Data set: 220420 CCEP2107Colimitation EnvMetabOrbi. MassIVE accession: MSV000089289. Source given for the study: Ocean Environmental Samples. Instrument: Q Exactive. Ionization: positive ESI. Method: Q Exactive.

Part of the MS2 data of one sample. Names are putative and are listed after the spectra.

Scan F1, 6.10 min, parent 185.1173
(121.1012 100.0) <C9H13+ (CH2O2 + H2O lost)>
(107.0855 82.0) <C8H11+ (C2H6O3 lost)>
(139.1117 72.3) <C9H15O+ (CH2O2 lost)>
(167.1067 21.8) <C10H15O2+ (H2O lost)>
(149.0962 14.9) <C10H13O+ (2 H2O lost)>
(93.0699 11.9) <C7H9+ (C3H8O3 lost)>
(95.0856 11.7) <C7H11+ (C3H6O3 lost)>
(109.0648 5.6) <C7H9O+ (C3H8O2 lost)>
(81.0701 5.6) <C6H9+>
(131.0855 5.4) <C10H11+ (3 H2O lost)>
(97.0648 4.4) <C6H9O+ (C4H8O2 lost)>
Scan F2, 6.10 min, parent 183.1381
(93.0699 100.0) <C7H9+ (C4H10O2 lost)>
(107.0855 89.4) <C8H11+ (C3H8O2 lost)>
(125.0961 62.0) <C8H13O+ (C3H6O lost)>
(123.1168 40.2) <C9H15+ (C2H4O2 lost)>
(133.1011 38.1) <C10H13+ (CH6O2 lost)>
(109.1012 24.9) <C8H13+ (C3H6O2 lost)>
(81.0700 22.1) <C6H9+>
(151.1117 20.0) <C10H15O+ (CH4O lost)>
(91.0543 18.5) <C7H7+ (C4H12O2 lost)>
(105.0699 17.4) <C8H9+ (C3H10O2 lost)>
(95.0855 14.9) <C7H11+ (C4H8O2 lost)>
(95.0491 5.5) <C6H7O+ (C5H12O lost)>
(109.0648 4.2) <C7H9O+ (C4H10O lost)>
Scan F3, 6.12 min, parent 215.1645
(93.0700 100.0) <C7H9+>
(123.1169 88.1) <C9H15+ (C3H8O3 lost)>
(107.0856 81.6) <C8H11+>
(133.1012 71.2) <C10H13+ (C2H10O3 lost)>
(125.0962 45.8) <C8H13O+ (C4H10O2 lost)>
(151.1119 38.5) <C10H15O+ (C2H8O2 lost)>
(157.1225 37.1) <C9H17O2+ (C3H6O lost)>
(75.0443 31.2) <C3H7O2+>
(109.1013 24.5) <C8H13+>
(81.0701 15.4) <C6H9+>
(105.0700 12.1) <C8H9+>
(91.0543 10.4) <C7H7+>
(165.1275 9.0) <C11H17O+ (CH6O2 lost)>
(127.1118 8.7) <C8H15O+ (C4H8O2 lost)>
(139.1118 8.2) <C9H15O+ (C3H8O2 lost)>
(95.0856 7.0) <C7H11+>
(85.0650 5.0) <C5H9O+>
(97.1013 4.9) <C7H13+>
Scan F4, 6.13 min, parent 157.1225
(125.0962 100.0) <C8H13O+ (CH4O lost)>
(85.0650 90.1) <C5H9O+ (C4H8O lost)>
(139.1118 88.3) <C9H15O+ (H2O lost)>
(107.0856 69.7) <C8H11+ (CH6O2 lost)>
(97.1013 57.3) <C7H13+ (C2H4O2 lost)>
(157.1225 52.8) <precursor>
(83.0857 32.0) <C6H11+ (C3H6O2 lost)>
(99.0805 27.4) <C6H11O+ (C3H6O lost)>
(83.0493 14.4) <C5H7O+ (C4H10O lost)>
(97.0649 10.1) <C6H9O+ (C3H8O lost)>
(79.0545 9.2) <C6H7+ (C3H10O2 lost)>
(109.1013 7.4) <C8H13+ (CH4O2 lost)>
(115.0755 5.8) <C6H11O2+ (C3H6 lost)>
(81.0701 5.2) <C6H9+ (C3H8O2 lost)>
Scan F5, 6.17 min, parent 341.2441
(154.1228 100.0) <C9H16NO+>
(171.1494 59.5) <C9H19N2O+>
(129.0911 23.1) <C7H13O2+>
(130.0945 19.6)
(323.2332 9.1) <C18H31N2O3+ (H2O lost)>
(305.2228 8.5) <C18H29N2O2+ (2 H2O lost)>
(109.1014 8.4) <C8H13+>
(324.1523 7.0)
(306.1417 5.4)
(137.0962 4.7) <C9H13O+>
(153.1387 4.6) <C9H17N2+>
(306.1773 4.4)
(170.1180 4.2) <C9H16NO2+>
Scan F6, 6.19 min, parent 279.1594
(279.1593 100.0) <precursor>
(149.0235 67.9) <C8H5O3+>
(261.1488 66.0) <C16H21O3+ (H2O lost)>
(159.1171 58.6) <C12H15+>
(187.1117 43.0) <C13H15O+ (C3H8O3 lost)>
(145.1012 33.4) <C11H13+>
(107.0493 32.4) <C7H7O+>
(219.1377 30.6) <C14H19O2+ (C2H4O2 lost)>
(93.0700 30.1) <C7H9+>
(169.1013 30.1) <C13H13+>
(131.0856 28.8) <C10H11+>
(81.0701 28.2) <C6H9+>
(117.0702 27.2) <C9H9+>
(243.1384 27.2) <C16H19O2+ (2 H2O lost)>
(79.0545 26.9) <C6H7+>
(91.0544 25.1) <C7H7+>
(233.1537 24.7) <C15H21O2+ (CH2O2 lost)>
(215.1428 24.1) <C15H19O+ (CH2O2 + H2O lost)>
(105.0700 23.3) <C8H9+>
(119.0857 21.6) <C9H11+>
(161.0959 21.6) <C11H13O+>
(133.1013 20.9) <C10H13+>
(135.0807 19.4) <C9H11O+>
(107.0857 18.5) <C8H11+>
(201.1278 18.3) <C14H17O+ (C2H6O3 lost)>
(95.0857 17.7) <C7H11+>
(177.1277 17.4) <C12H17O+>
(109.0648 17.1) <C7H9O+>
Scan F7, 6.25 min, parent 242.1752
(161.1327 100.0) <C12H17+ (CH7NO3 lost)>
(179.1432 58.5) <C12H19O+ (CH5NO2 lost)>
(189.1275 37.7) <C13H17O+ (2 H2O + NH3 lost)>
(225.1488 35.2) <C13H21O3+ (NH3 lost)>
(207.1381 30.6) <C13H19O2+ (H2O + NH3 lost)>
(242.1746 29.7) <precursor>
(95.0856 26.2) <C7H11+>
(171.1170 24.9) <C13H15+ (H9NO3 lost)>
(119.0856 21.0) <C9H11+>
(133.1013 19.8) <C10H13+>
(123.0805 19.6) <C8H11O+>
(81.0701 18.7) <C6H9+>
(137.1326 13.9) <C10H17+>
(105.0700 12.5) <C8H9+>
(135.1169 11.5) <C10H15+>
(147.1170 10.4) <C11H15+ (C2H9NO3 lost)>
(121.1013 9.0) <C9H13+>
(97.0649 8.0) <C6H9O+>
(224.1644 7.3) <C13H22NO2+ (H2O lost)>
(91.0543 6.9) <C7H7+>
(93.0700 6.6) <C7H9+>
(107.0856 6.5) <C8H11+>
(83.0857 6.3) <C6H11+>
(109.0649 5.1) <C7H9O+>
(79.0544 4.6) <C6H7+>
(111.0805 4.4) <C7H11O+>
(163.1118 4.4) <C11H15O+ (C2H9NO2 lost)>
(197.1537 4.2) <C12H21O2+ (CH3NO lost)>
Scan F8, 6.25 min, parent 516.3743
(133.0861 100.0) <C6H13O3+>
(115.0755 78.2) <C6H11O2+>
(173.1175 67.2) <C9H17O3+>
(75.0444 58.8) <C3H7O2+>
(191.1279 55.6) <C9H19O4+>
(117.0911 47.1) <C6H13O2+>
(113.0598 35.2) <C6H9O2+>
(97.0650 29.7) <C6H9O+>
(249.1700 27.4) <C12H25O5+>
(99.0806 25.9) <C6H11O+>
(499.3492 23.0) <C24H51O10+ (NH3 lost)>
(307.2112 15.1)
(175.1328 10.3) <C9H19O3+>
(101.0598 8.5) <C5H9O2+>
(99.0441 8.4) <C5H7O2+>
(231.1591 7.2) <C12H23O4+>
(365.2553 6.6)
(91.0391 6.3) <C3H7O3+>
(85.0650 5.2) <C5H9O+>
(87.0442 5.0) <C4H7O2+>
(95.0492 5.0) <C6H7O+>
(89.0599 4.4) <C4H9O2+>
(109.0650 4.3) <C7H9O+>
(119.0858 4.2) <C9H11+>
(135.0807 4.2) <C9H11O+>
(79.0544 4.0) <C6H7+>
Scan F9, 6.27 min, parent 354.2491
(169.1225 100.0) <C10H17O2+>
(89.0599 65.0) <C4H9O2+>
(337.1652 35.3)
(319.1551 35.2)
(177.1124 30.2) <C8H17O4+>
(101.0598 22.6) <C5H9O2+>
(133.0860 21.5) <C6H13O3+>
(291.1594 18.5)
(273.1490 17.2)
(301.1437 12.4)
(195.1231 9.5) <C8H19O5+>
(245.1539 8.2)
(87.0443 7.4) <C4H7O2+>
(99.0442 6.8) <C5H7O2+>
(301.1799 6.5)
(231.1381 6.5)
(319.2134 6.0)
(125.0964 5.8) <C8H13O+>
(255.1385 5.6)
(319.1888 5.1)
(227.1435 4.9)
(277.1439 4.8)
(259.1334 4.7)
(217.1230 4.7)
(263.1281 4.4)
(107.0855 4.0) <C8H11+>
Scan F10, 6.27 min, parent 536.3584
(536.3591 100.0) <precursor>
(518.3488 22.6) <C30H48NO6+ (H2O lost)>
(267.1593 12.0) <C15H23O4+>
(500.3362 5.8) <C30H46NO5+ (2 H2O lost)>
(157.1015 5.6) <C12H13+>
(95.0492 5.0) <C6H7O+>
(175.1121 4.7) <C12H15O+>
(91.0542 4.4) <C7H7+>
(119.0860 4.3) <C9H11+>
(321.2087 4.3)
(147.1167 4.3) <C11H15+>
(81.0702 3.9) <C6H9+>
(133.1013 3.8) <C10H13+>
(93.0699 3.7) <C7H9+>
(121.1014 3.5) <C9H13+>
(145.1012 3.5) <C11H13+>
(107.0854 3.5) <C8H11+>
(339.2175 3.2) <C19H31O5+>
(105.0701 3.0) <C8H9+>
(161.0962 3.0) <C11H13O+>
(131.0854 3.0) <C10H11+>
(518.1722 3.0)
(519.2296 2.9)
(135.0807 2.9) <C9H11O+>
(474.3202 2.9)
(95.0857 2.8) <C7H11+>
(109.0648 2.7) <C7H9O+>
(159.1172 2.6) <C12H15+>
Scan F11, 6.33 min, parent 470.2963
(215.1281 100.0) <C11H19O4+>
(99.0442 17.7) <C5H7O2+>
(104.1071 16.3)
(89.0599 15.7) <C4H9O2+>
(133.0862 12.1) <C6H13O3+>
(259.1542 9.4)
(435.2581 9.0) <C21H39O9+ (H2O + NH3 lost)>
(303.1819 8.4)
(435.2018 7.2)
(417.1916 6.3)
(125.0963 5.6) <C8H13O+>
(389.1989 5.0)
(81.0701 4.3) <C6H9+>
Scan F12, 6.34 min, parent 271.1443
(226.1229 100.0) <C15H16NO+ (CH3NO lost)>
(198.1279 33.7) <C14H16N+ (C2H3NO2 lost)>
(271.1427 15.9) <precursor>
(183.1041 14.0) <C13H13N+•>
(187.1120 8.9) <C13H15O+ (C3H4N2O lost)>
(157.1015 6.2) <C12H13+>
(243.1526 6.1)
(254.1462 5.6)
(169.0884 5.1)
(254.1167 4.9)
(168.0811 4.5) <C12H10N+>
(107.0856 4.3) <C8H11+>
(95.0855 4.3) <C7H11+>
Scan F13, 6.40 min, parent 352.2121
(335.1859 100.0) <C19H27O5+ (NH3 lost)>
(317.1752 66.2) <C19H25O4+ (H2O + NH3 lost)>
(335.1487 58.6)
(317.1386 38.8)
(299.1644 25.5) <C19H23O3+ (2 H2O + NH3 lost)>
(289.1436 24.4) <C17H21O4+ (C2H9NO lost)>
(271.1692 18.8) <C18H23O2+ (CH7NO3 lost)>
(271.1332 15.5) <C17H19O3+ (C2H11NO2 lost)>
(289.1800 13.2) <C18H25O3+ (CH5NO2 lost)>
(243.1380 11.1) <C16H19O2+>
(273.1849 10.5) <C18H25O2+ (CH5NO3 lost)>
(352.2136 9.6) <precursor>
(299.1286 9.5)
(257.1541 9.1) <C17H21O2+ (C2H9NO3 lost)>
(147.1171 8.7) <C11H15+>
(173.1326 8.4) <C13H17+>
(245.1538 8.0) <C16H21O2+>
(159.1172 7.4) <C12H15+>
(145.1015 7.2) <C11H13+>
(215.1072 7.0)
(171.1172 7.0) <C13H15+>
(229.1231 6.9)
(229.1588 6.8) <C16H21O+>
(157.1016 6.8) <C12H13+>
(217.1229 6.4) <C14H17O2+>
(281.1537 6.3) <C19H21O2+ (H9NO3 lost)>
(253.1589 6.3) <C18H21O+ (CH9NO4 lost)>
(227.1440 6.0) <C16H19O+>
Scan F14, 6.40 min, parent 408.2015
(391.1747 100.0) <C21H27O7+ (NH3 lost)>
(373.1664 72.4)
(227.1276 57.3) <C12H19O4+>
(327.1594 43.8) <C20H23O4+ (CH7NO3 lost)>
(345.1701 40.8) <C20H25O5+ (CH5NO2 lost)>
(355.1540 38.9) <C21H23O5+ (2 H2O + NH3 lost)>
(373.2011 35.3)
(355.1916 32.7)
(257.1206 30.7) <C19H15N+•>
(408.1992 27.0) <precursor>
(309.1487 21.8) <C20H21O3+ (CH9NO4 lost)>
(281.1541 19.1) <C19H21O2+>
(125.0963 18.7) <C8H13O+>
(327.1957 17.2)
(391.2140 16.8)
(331.1537 16.5) <C19H23O5+ (C2H7NO2 lost)>
(245.1385 16.1) <C12H21O5+>
(313.1438 15.9) <C19H21O4+ (C2H9NO3 lost)>
(283.1695 15.1) <C19H23O2+>
(299.1648 14.8) <C19H23O3+>
(107.0859 14.7) <C8H11+>
(111.0445 14.7) <C6H7O2+>
(267.1384 14.3) <C18H19O2+>
(309.1858 14.3)
(390.1957 14.0)
(337.1807 13.9)
(145.1015 13.7) <C11H13+>
(81.0703 13.6) <C6H9+>
Scan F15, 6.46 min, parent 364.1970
(201.1123 100.0) <C10H17O4+>
(129.0548 51.5) <C6H9O3+>
(111.0442 42.1) <C6H7O2+>
(147.0654 33.8) <C6H11O4+>
(101.0599 19.7) <C5H9O2+>
(347.1492 17.2)
(347.1864 15.2)
(329.1730 14.6)
(183.1021 13.0) <C10H15O3+>
(301.1440 7.8)
(283.1698 5.7)
(311.1630 5.7)
(83.0494 5.7) <C5H7O+>
(329.1389 5.4)
(85.0649 4.9) <C5H9O+>
(301.1803 4.3)
Scan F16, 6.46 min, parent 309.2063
(111.0806 100.0) <C7H11O+>
(155.1069 81.9) <C9H15O2+>
(309.2059 65.4) <precursor>
(109.1013 60.6) <C8H13+>
(291.1958 49.9) <C18H27O3+ (H2O lost)>
(137.0963 44.1) <C9H13O+>
(95.0857 35.8) <C7H11+>
(291.1597 35.8)
(113.0962 34.4) <C7H13O+>
(245.1539 31.7) <C16H21O2+ (C2H8O2 lost)>
(273.1849 26.4) <C18H25O2+ (2 H2O lost)>
(97.0650 25.8) <C6H9O+>
(85.0650 22.7) <C5H9O+>
(119.0858 22.2) <C9H11+>
(273.1491 21.2)
(135.1170 19.6) <C10H15+>
(215.1434 19.3) <C15H19O+ (C3H10O3 lost)>
(93.0700 18.7) <C7H9+>
(145.1014 18.6) <C11H13+>
(133.1015 18.6) <C10H13+>
(217.1226 18.5)
(121.1012 18.2) <C9H13+>
(231.1381 18.1) <C15H19O2+ (C3H10O2 lost)>
(161.0964 17.5) <C11H13O+>
(292.1580 17.4)
(107.0858 17.0) <C8H11+>
(157.1014 16.8) <C12H13+>
(149.0962 16.5) <C10H13O+>
Scan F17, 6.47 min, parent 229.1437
(109.1013 100.0) <C8H13+>
(229.1438 48.0) <precursor>
(173.1174 23.3) <C9H17O3+ (C3H4O lost)>
(155.1068 20.7) <C9H15O2+ (C3H6O2 lost)>
(119.0857 8.4) <C9H11+>
(137.0963 7.0) <C9H13O+ (C3H8O3 lost)>
(81.0701 6.5) <C6H9+>
(95.0856 6.4) <C7H11+>
(103.0391 5.2) <C4H7O3+>
(83.0857 4.9) <C6H11+>
(91.0543 4.4) <C7H7+>
(111.0805 4.4) <C7H11O+>
Scan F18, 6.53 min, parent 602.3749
(99.0442 100.0) <C5H7O2+>
(89.0599 83.5) <C4H9O2+>
(133.0861 61.7) <C6H13O3+>
(99.0805 22.1) <C6H11O+>
(177.1123 13.9) <C8H17O4+>
(87.0442 13.8) <C4H7O2+>
(81.0701 8.5) <C6H9+>
(347.2070 7.4)
(585.3483 6.8) <C27H53O13+ (NH3 lost)>
(391.2323 6.5)
(143.1068 6.3) <C8H15O2+>
(239.1490 5.0) <C10H23O6+>
(303.1804 4.6) <C15H27O6+>
Scan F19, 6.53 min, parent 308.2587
(308.2588 100.0) <precursor>
(240.1961 87.8) <C14H26NO2+ (C5H8 lost)>
(104.0707 60.4) <C4H10NO2+>
(116.0707 42.2) <C5H10NO2+>
(172.1334 42.0) <C9H18NO2+>
(170.1177 39.8) <C9H16NO2+>
(238.1805 34.1) <C14H24NO2+ (C5H10 lost)>
(184.1332 19.9) <C10H18NO2+>
(98.0602 16.9) <C5H8NO+>
(87.0442 15.4) <C4H7O2+>
(291.1592 14.7)
(102.0551 9.5) <C4H8NO2+>
(273.1487 8.7)
(86.0603 6.9) <C4H8NO+>
(84.0810 6.3) <C5H10N+>
(290.1783 5.7)
(291.1231 5.2)
(152.1072 5.0) <C9H14NO+>
(85.0650 4.9) <C5H9O+>
(166.1591 4.8) <C11H20N+>
(245.1540 4.4)
Scan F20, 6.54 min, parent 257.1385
(225.1124 100.0) <C12H17O4+ (CH4O lost)>
(151.0756 98.8) <C9H11O2+>
(193.0861 57.3) <C11H13O3+ (C2H8O2 lost)>
(137.0962 56.4) <C9H13O+>
(109.0649 39.2) <C7H9O+>
(109.1013 34.5) <C8H13+>
(211.0965 27.2) <C11H15O4+ (C2H6O lost)>
(165.0913 19.7) <C10H13O2+ (C3H8O3 lost)>
(81.0701 15.7) <C6H9+>
(95.0856 14.6) <C7H11+>
(257.1382 9.3) <precursor>
(137.0236 8.0) <C7H5O3+>
(121.1014 7.6) <C9H13+>
(153.0912 7.3) <C9H13O2+>
(123.0805 6.3) <C8H11O+>
(109.0285 5.7) <C6H5O2+>
(110.0728 5.5)
(119.0857 5.2) <C9H11+>
(147.0806 4.7) <C10H11O+>
(105.0700 4.4) <C8H9+>
(183.1018 4.1) <C10H15O3+ (C3H6O2 lost)>
(169.0498 4.0) <C8H9O4+ (C5H12O lost)>
Scan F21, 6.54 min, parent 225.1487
(121.1013 100.0) <C9H13+>
(207.1382 38.0) <C13H19O2+ (H2O lost)>
(225.1485 17.3) <precursor>
(161.1326 12.6) <C12H17+ (CH2O2 + H2O lost)>
(179.1432 8.4) <C12H19O+ (CH2O2 lost)>
(149.0963 6.8) <C10H13O+ (C3H8O2 lost)>
Scan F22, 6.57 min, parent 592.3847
(592.3852 100.0) <precursor>
(140.1071 86.3) <C8H14NO+>
(574.3750 10.8) <C33H52NO7+ (H2O lost)>
(122.0966 7.4) <C8H12N+>
(532.3638 4.7) <C31H50NO6+ (C2H4O2 lost)>

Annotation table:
F1 (185.1173): Composition C10H17O3+; not identified further. Confidence 1.00.
F2 (183.1381): Composition C11H19O2+; not identified further. Confidence 1.00.
F3 (215.1645): Composition C12H23O3+; not identified further.
F4 (157.1225): Composition C9H17O2+; not identified further. May be an in-source fragment of F3.
F5 (341.2441): C18H33N2O4+; most likely C18H32N2O4 as [M+H]+. No structure assigned. Confidence 0.92.
F6 (279.1594): Composition C16H23O4+; not identified further. Confidence 0.99.
F7 (242.1752): Composition C13H24NO3+; not identified further. Confidence 0.99.
F8 (516.3743): C24H54NO10+; most likely C24H50O10 as [M+NH4]+. No structure assigned.
F9 (354.2491): C16H36NO7+; most likely C16H32O7 as [M+NH4]+. No structure assigned. Confidence 0.98.
F10 (536.3584): Composition C30H50NO7+; not identified further. Confidence 0.97.
F11 (470.2963): C21H44NO10+; most likely C21H40O10 as [M+NH4]+. No structure assigned.
F12 (271.1443): C16H19N2O2+; most likely C16H18N2O2 as [M+H]+. No structure assigned. Confidence 0.86.
Chance of each structure for C16H18N2O2 [M+H]+: CC1=CC(C)(C)N2C(=O)C(NC=O)c3cc(C)cc1c32 (0.07) | CC(=CCc1ccc2c(c1)NC(=O)C2=C(C)C)C(N)=O (0.07) | CC1=CC(C)(C)N2C(=O)C(NC=O)c3c(C)ccc1c32 (0.07) | other (0.79)
F13 (352.2121): C19H30NO5+; most likely C19H26O5 as [M+NH4]+. No structure assigned.
F14 (408.2015): Composition C21H30NO7+; not identified further. Confidence 0.97.
F15 (364.1970): C16H30NO8+; most likely C16H26O8 as [M+NH4]+. No structure assigned. Likely class: Carboxylic acids and derivatives.
Chance of each structure for C16H26O8 [M+NH4]+: 6-[4-(5-carboxypentanoyloxy)butoxy]-6-oxohexanoic acid, O=C(O)CCCCC(=O)OCCCCOC(=O)CCCCC(=O)O (0.37) | 6-[3-(5-carboxypentanoyloxy)butoxy]-6-oxohexanoic acid, CC(CCOC(=O)CCCCC(=O)O)OC(=O)CCCCC(=O)O (0.10) | other (0.53)
F16 (309.2063): Composition C18H29O4+; not identified further.
F17 (229.1437): C12H21O4+; most likely C12H20O4 as [M+H]+. No structure assigned.
F18 (602.3749): C27H56NO13+; most likely C27H52O13 as [M+NH4]+. No structure assigned.
F19 (308.2587): Composition C19H34NO2+; not identified further. Confidence 1.00.
F20 (257.1385): C13H21O5+; most likely C13H20O5 as [M+H]+. No structure assigned. Confidence 0.85.
F21 (225.1487): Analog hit: 2-Methyl-3-methoxy-4-phenylbutyric acid | COC(Cc1ccccc1)C(C)C(=O)O | [M+H]+ | delta +16.0313 | +CH4. Likely C13H20O3, observed as [M+H]+. The formula is firmer than the structure.
F22 (592.3847): Composition C33H54NO8+; not identified further.
